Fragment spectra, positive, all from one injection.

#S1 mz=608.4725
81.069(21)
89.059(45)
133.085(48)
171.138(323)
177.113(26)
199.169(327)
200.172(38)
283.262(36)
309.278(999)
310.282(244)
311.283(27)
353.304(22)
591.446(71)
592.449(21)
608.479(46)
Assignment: Ion C32H66NO9+, likely [M+NH4]+ of C32H62O9; structure open. Class: Fatty Acyls. Confidence 0.94. Retention 6.1 min.
Chance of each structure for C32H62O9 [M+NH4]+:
CCCCCCCCC=CCCCCCCCC(=O)OCCOCCOCCOCCOCCOCCOCCO (in silico): 17%
something else: 83%
Fragment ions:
m/z 171.138 C10H19O2+
m/z 199.169 C12H23O2+
m/z 309.278 C20H37O2+
m/z 591.446 C32H63O9+ loss of NH3

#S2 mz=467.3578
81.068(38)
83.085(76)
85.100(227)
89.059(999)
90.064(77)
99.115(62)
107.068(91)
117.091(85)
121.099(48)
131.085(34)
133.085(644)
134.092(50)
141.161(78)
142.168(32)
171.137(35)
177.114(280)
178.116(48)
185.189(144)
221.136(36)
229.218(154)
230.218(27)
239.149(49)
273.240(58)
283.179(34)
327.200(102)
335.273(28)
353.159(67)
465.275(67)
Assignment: Ion C24H51O8+, likely [M+H]+ of C24H50O8; structure open. Class: Organooxygen compounds. Confidence 0.96. Retention 4.3 min.
Chance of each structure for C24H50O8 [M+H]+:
CCCCCCCCCCOCCOCCOCCOCCOCCOCCOCCO: 47%
something else: 53%
Fragment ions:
m/z 83.085 C6H11+
m/z 85.100 C6H13+
m/z 89.059 C4H9O2+
m/z 117.091 C6H13O2+
m/z 133.085 C6H13O3+
m/z 185.189 C12H25O+
m/z 239.149 C10H23O6+
m/z 273.240 C16H33O3+
m/z 327.200 C14H31O8+

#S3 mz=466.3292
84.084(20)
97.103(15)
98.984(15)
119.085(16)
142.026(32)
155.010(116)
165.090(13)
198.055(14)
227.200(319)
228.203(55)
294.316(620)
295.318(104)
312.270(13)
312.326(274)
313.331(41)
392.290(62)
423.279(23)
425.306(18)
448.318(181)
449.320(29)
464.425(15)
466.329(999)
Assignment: Ion C23H49NO6P+, likely [M+H]+ of C23H48NO6P; structure open. Class: Glycerophospholipids. Confidence 0.93. Retention 5.3 min.
Chance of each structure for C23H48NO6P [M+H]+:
CCCCCCCCC=CCCCCCCCCNCCOP(=O)(O)OCC(O)CO (in silico): 9%
something else: 91%
Fragment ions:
m/z 142.026 C2H9NO4P+
m/z 155.010 C3H8O5P+
m/z 227.200 C14H27O2+
m/z 294.316 C20H40N+
m/z 312.326 C20H42NO+
m/z 392.290 C20H43NO4P+ loss of C3H6O2
m/z 448.318 C23H47NO5P+ loss of H2O
m/z 466.329 C23H49NO6P+ precursor

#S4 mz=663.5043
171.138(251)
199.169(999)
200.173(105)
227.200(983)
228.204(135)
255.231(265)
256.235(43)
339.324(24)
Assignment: The ion is C36H71O10+. Another ion of the same compound would help confirm this. Confidence 0.95. Retention 7.2 min.
Fragment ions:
m/z 171.138 C10H19O2+
m/z 199.169 C12H23O2+
m/z 227.200 C14H27O2+
m/z 255.231 C16H31O2+

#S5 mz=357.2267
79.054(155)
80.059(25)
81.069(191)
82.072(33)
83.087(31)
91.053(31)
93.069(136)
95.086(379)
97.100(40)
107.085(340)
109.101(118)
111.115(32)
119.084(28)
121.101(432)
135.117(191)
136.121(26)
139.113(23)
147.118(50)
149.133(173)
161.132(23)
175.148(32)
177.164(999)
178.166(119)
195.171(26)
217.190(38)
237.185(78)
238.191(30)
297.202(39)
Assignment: Ion C19H33O6+, likely [M+H]+ of C19H32O6; structure open. Confidence 0.97. Retention 4.2 min.
Fragment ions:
m/z 79.054 C6H7+
m/z 81.069 C6H9+
m/z 93.069 C7H9+
m/z 95.086 C7H11+
m/z 107.085 C8H11+
m/z 109.101 C8H13+
m/z 121.101 C9H13+
m/z 135.117 C10H15+
m/z 149.133 C11H17+
m/z 177.164 C13H21+
m/z 237.185 C15H25O2+

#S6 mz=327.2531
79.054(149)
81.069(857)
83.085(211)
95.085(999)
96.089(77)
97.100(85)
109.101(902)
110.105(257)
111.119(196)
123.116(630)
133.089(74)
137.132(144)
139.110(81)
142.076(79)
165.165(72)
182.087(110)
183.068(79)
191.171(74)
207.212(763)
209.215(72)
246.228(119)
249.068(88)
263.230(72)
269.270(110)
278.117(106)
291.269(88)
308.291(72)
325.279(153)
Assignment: The ion is C19H35O4+. Confidence 0.99. Retention 5.5 min.
Fragment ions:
m/z 79.054 C6H7+
m/z 81.069 C6H9+
m/z 83.085 C6H11+
m/z 95.085 C7H11+
m/z 97.100 C7H13+
m/z 109.101 C8H13+
m/z 123.116 C9H15+
m/z 137.132 C10H17+
m/z 139.110 C9H15O+

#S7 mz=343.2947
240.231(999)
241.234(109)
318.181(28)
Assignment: The ion is C19H39N2O3+. Class: Carboxylic acids and derivatives. Confidence 1.00. Retention 3.6 min.
Fragment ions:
m/z 240.231 C15H30NO+

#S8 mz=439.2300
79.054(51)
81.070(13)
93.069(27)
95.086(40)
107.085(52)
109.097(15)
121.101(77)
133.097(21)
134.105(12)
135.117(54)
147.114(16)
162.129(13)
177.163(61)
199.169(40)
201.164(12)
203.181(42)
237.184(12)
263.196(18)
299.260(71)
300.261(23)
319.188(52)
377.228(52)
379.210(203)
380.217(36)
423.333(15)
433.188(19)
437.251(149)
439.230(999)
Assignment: Ion C21H36NaO8+, likely [M+Na]+ of C21H36O8; structure open. Confidence 0.95. Retention 4.2 min.
Fragment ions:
m/z 79.054 C6H7+
m/z 81.070 C6H9+
m/z 93.069 C7H9+
m/z 95.086 C7H11+
m/z 107.085 C8H11+
m/z 121.101 C9H13+
m/z 135.117 C10H15+
m/z 177.163 C13H21+
m/z 199.169 C12H23O2+
m/z 201.164 C15H21+
m/z 237.184 C15H25O2+
m/z 263.196 C15H28NaO2+
m/z 377.228 C20H34NaO5+ loss of CH2O3
m/z 379.210 C21H31O6+ loss of H5NaO2
m/z 439.230 C21H36NaO8+ precursor

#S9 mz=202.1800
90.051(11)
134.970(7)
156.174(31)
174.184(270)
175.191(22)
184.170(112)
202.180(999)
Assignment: Ion C11H24NO2+, likely [M+H]+ of C11H23NO2; structure open. Confidence 0.97. Retention 3.3 min.
Chance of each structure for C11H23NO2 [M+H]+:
CCCCCCCCN(C=O)CCO (in silico): 18%
something else: 82%
Fragment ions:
m/z 156.174 C10H22N+ loss of CH2O2
m/z 174.184 C10H24NO+ loss of CO
m/z 184.170 C11H22NO+ loss of H2O
m/z 202.180 C11H24NO2+ precursor

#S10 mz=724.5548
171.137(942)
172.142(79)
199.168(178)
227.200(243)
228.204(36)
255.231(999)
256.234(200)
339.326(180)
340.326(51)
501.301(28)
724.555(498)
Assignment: Ion C38H78NO11+, likely [M+NH4]+ of C38H74O11; structure open. Class: Glycerolipids. Confidence 0.96. Retention 7.1 min.
Chance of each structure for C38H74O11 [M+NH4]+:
CCCCCCCCCCCCCC(=O)OCCOCCOCCOCCOCCOCCOCCOCCOC(=O)CCCCCCC (in silico): 18%
CCCCCCCCCCCC(=O)OCCOCCOCCOCCOCCOCCOCCOCCOC(=O)CCCCCCCCC: 4%
something else: 78%
Fragment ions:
m/z 171.137 C10H19O2+
m/z 199.168 C12H23O2+
m/z 227.200 C14H27O2+
m/z 255.231 C16H31O2+
m/z 339.326 C22H43O2+
m/z 724.555 C38H78NO11+ precursor

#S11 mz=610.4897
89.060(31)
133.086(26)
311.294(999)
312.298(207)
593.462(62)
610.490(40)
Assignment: Ion C32H68NO9+, likely [M+NH4]+ of C32H64O9; structure open. Class: Fatty Acyls. Confidence 0.96. Retention 6.6 min.
Chance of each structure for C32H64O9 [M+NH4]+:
CCCCCCCCCCCCCCCCCC(=O)OCCOCCOCCOCCOCCOCCOCCO: 30%
something else: 70%
Fragment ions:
m/z 311.294 C20H39O2+
m/z 593.462 C32H65O9+ loss of NH3
m/z 610.490 C32H68NO9+ precursor

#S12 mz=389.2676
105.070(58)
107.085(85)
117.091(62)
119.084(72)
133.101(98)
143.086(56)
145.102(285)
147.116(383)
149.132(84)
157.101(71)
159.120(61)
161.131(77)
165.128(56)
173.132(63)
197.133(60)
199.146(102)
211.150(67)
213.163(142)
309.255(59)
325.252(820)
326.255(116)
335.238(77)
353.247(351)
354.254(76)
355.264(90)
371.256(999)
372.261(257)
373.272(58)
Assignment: Ion C24H37O4+, likely [M+H]+ of C24H36O4; structure open. Class: Steroids and steroid derivatives. Confidence 0.85. Retention 3.8 min.
Chance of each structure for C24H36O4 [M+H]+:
3,12-Diketocholanic acid, CC(CCC(=O)O)C1CCC2C3CCC4CC(=O)CCC4(C)C3CC(=O)C12C: 48%
7,12-Dioxo-5beta-cholan-24-oic acid, CC(CCC(=O)O)C1CCC2C3C(=O)CC4CCCCC4(C)C3CC(=O)C12C: 4%
CC(CCC(=O)O)C1CCC2C3CCC4CCCC(=O)C4(C)C3CC(=O)C12C: 4%
3,7-Diketocholanic acid, CC(CCC(=O)O)C1CCC2C3C(=O)CC4CC(=O)CCC4(C)C3CCC12C: 3%
something else: 41%
Fragment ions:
m/z 105.070 C8H9+
m/z 107.085 C8H11+
m/z 117.091 C6H13O2+
m/z 119.084 C9H11+
m/z 133.101 C10H13+
m/z 147.116 C11H15+
m/z 149.132 C11H17+
m/z 157.101 C12H13+
m/z 161.131 C12H17+
m/z 173.132 C13H17+
m/z 213.163 C16H21+
m/z 325.252 C23H33O+ loss of CH2O2 + H2O
m/z 353.247 C24H33O2+ loss of 2 H2O
m/z 371.256 C24H35O3+ loss of H2O

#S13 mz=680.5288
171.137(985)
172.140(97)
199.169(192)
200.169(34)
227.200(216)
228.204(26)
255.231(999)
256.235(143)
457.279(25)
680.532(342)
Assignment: Ion C36H74NO10+, likely [M+NH4]+ of C36H70O10; structure open. Confidence 0.98. Retention 7.2 min.
Chance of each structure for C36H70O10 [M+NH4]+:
CCCCCCCCCCCCCC(=O)OCCOCCOCCOCCOCCOCCOCCOC(=O)CCCCCCC (in silico): 20%
something else: 80%
Fragment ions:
m/z 171.137 C10H19O2+
m/z 199.169 C12H23O2+
m/z 227.200 C14H27O2+
m/z 255.231 C16H31O2+
m/z 680.532 C36H74NO10+ precursor

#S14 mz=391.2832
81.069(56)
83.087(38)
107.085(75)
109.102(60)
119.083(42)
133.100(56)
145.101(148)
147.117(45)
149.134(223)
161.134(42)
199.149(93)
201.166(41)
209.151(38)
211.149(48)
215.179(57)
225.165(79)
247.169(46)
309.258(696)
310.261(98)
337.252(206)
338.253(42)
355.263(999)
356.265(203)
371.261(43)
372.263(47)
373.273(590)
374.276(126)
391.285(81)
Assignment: Tentative: 12-Ketolithocholic acid (C24H38O4, [M+H]+), CC(CCC(=O)O)C1CCC2C3CCC4CC(O)CCC4(C)C3CC(=O)C12C, or a close isomer. (Steroids and steroid derivatives). Retention 3.8 min.
Fragment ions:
m/z 107.085 C8H11+
m/z 109.102 C8H13+
m/z 133.100 C10H13+
m/z 145.101 C11H13+
m/z 147.117 C11H15+
m/z 215.179 C16H23+
m/z 309.258 C23H33+ loss of CH6O4
m/z 337.252 C24H33O+ loss of 3 H2O
m/z 355.263 C24H35O2+ loss of 2 H2O
m/z 373.273 C24H37O3+ loss of H2O
m/z 391.285 C24H39O4+ precursor

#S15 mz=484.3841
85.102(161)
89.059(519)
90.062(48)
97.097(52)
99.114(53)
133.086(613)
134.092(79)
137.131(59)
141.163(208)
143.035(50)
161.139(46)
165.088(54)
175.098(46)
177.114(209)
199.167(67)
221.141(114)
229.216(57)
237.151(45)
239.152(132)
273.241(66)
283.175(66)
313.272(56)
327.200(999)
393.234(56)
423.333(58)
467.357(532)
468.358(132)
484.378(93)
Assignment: The ion is C24H54NO8+. Class: Organooxygen compounds. Confidence 0.99. Retention 4.2 min.
Fragment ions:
m/z 85.102 C6H13+
m/z 89.059 C4H9O2+
m/z 133.086 C6H13O3+
m/z 141.163 C10H21+
m/z 177.114 C11H15NO+•
m/z 221.141 C13H19NO2+•
m/z 229.216 C14H29O2+
m/z 239.152 C13H21NO3+•
m/z 283.175 C12H27O7+
m/z 327.200 C14H31O8+
m/z 467.357 C24H51O8+ loss of NH3
m/z 484.378 C24H54NO8+ precursor

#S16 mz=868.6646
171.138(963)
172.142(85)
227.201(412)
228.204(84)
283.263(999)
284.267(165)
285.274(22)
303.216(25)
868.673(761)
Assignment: Ion C46H94NO13+, likely [M+NH4]+ of C46H90O13; structure open. Class: Glycerolipids. Confidence 0.94. Retention 7.3 min.
Chance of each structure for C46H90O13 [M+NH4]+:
CCCCCCCCCCCCCCCC(=O)OCCOCCOCCOCCOCCOCCOCCOCCOCCOCCOC(=O)CCCCCCCCC: 43%
CCCCCCCCCCCCCCCCCC(=O)OCCOCCOCCOCCOCCOCCOCCOCCOCCOCCOC(=O)CCCCCCC: 14%
CCCCCCCCCCCCCC(=O)OCCOCCOCCOCCOCCOCCOCCOCCOCCOCCOC(=O)CCCCCCCCCCC (in silico): 7%
something else: 36%
Fragment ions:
m/z 171.138 C10H19O2+
m/z 227.201 C14H27O2+
m/z 283.263 C18H35O2+
m/z 868.673 C46H94NO13+ precursor

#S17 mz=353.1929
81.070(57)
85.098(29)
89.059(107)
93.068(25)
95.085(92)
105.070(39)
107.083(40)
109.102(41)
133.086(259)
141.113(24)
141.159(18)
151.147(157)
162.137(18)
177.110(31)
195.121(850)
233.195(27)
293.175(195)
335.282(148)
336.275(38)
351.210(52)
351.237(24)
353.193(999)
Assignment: Ion C17H30NaO6+, likely [M+Na]+ of C17H30O6; structure open. Confidence 0.95. Retention 4.3 min.
Chance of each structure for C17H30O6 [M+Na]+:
CCCCCCCCC(OC(C)=O)C(COC(C)=O)OC(C)=O (in silico): 5%
2,2-bis(acetyloxymethyl)nonyl acetate, CCCCCCCC(COC(C)=O)(COC(C)=O)COC(C)=O: 5%
something else: 90%
Fragment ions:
m/z 81.070 C6H9+
m/z 89.059 C4H9O2+
m/z 95.085 C7H11+
m/z 105.070 C8H9+
m/z 133.086 C6H13O3+
m/z 151.147 C11H19+
m/z 195.121 C8H19O5+
m/z 293.175 C17H25O4+ loss of H5NaO2
m/z 353.193 C17H30NaO6+ precursor

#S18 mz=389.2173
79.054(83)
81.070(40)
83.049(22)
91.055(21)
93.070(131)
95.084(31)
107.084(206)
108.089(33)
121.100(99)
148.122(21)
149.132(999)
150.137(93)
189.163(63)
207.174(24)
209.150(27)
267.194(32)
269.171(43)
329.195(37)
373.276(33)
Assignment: Ion C19H33O8+, likely [M+H]+ of C19H32O8; structure open. Class: Carboxylic acids and derivatives. Confidence 0.98. Retention 3.7 min.
Fragment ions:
m/z 79.054 C6H7+
m/z 81.070 C6H9+
m/z 93.070 C7H9+
m/z 107.084 C8H11+
m/z 149.132 C11H17+
m/z 189.163 C14H21+

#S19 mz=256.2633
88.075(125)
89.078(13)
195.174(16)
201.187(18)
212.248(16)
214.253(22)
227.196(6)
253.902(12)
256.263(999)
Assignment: Ion C16H34NO+, likely [M+H]+ of C16H33NO; structure open. Confidence 0.96. Retention 5.9 min.
Chance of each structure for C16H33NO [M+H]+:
Palmitamide, CCCCCCCCCCCCCCCC(N)=O: 17%
something else: 83%
Fragment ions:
m/z 88.075 C4H10NO+
m/z 214.253 C14H32N+ loss of C2H2O
m/z 256.263 C16H34NO+ precursor

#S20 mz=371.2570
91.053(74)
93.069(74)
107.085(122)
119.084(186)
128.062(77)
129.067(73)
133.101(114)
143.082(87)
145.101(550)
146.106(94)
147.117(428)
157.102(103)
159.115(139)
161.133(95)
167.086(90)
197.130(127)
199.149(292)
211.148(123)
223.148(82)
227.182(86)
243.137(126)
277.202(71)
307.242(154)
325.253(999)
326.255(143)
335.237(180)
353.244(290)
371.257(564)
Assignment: The ion is C24H35O3+. Class: Steroids and steroid derivatives. Confidence 1.00. Retention 3.8 min.
Fragment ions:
m/z 91.053 C7H7+
m/z 93.069 C7H9+
m/z 107.085 C8H11+
m/z 119.084 C9H11+
m/z 133.101 C10H13+
m/z 145.101 C11H13+
m/z 161.133 C12H17+
m/z 167.086 C13H11+
m/z 211.148 C16H19+
m/z 223.148 C17H19+
m/z 243.137 C16H19O2+
m/z 307.242 C23H31+ loss of CH2O2 + H2O
m/z 325.253 C23H33O+ loss of CH2O2
m/z 335.237 C24H31O+ loss of 2 H2O
m/z 371.257 C24H35O3+ precursor

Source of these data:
Species: Homo sapiens
Mass spectrometer: maXis
Study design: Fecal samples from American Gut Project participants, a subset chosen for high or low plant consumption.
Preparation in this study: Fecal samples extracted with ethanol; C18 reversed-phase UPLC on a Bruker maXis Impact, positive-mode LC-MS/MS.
Method: C18 RP-UPLC, Bruker maXis Impact, positive mode
Extract: ethanol
Material: feces
Title: AGP high/low plant consumption subset
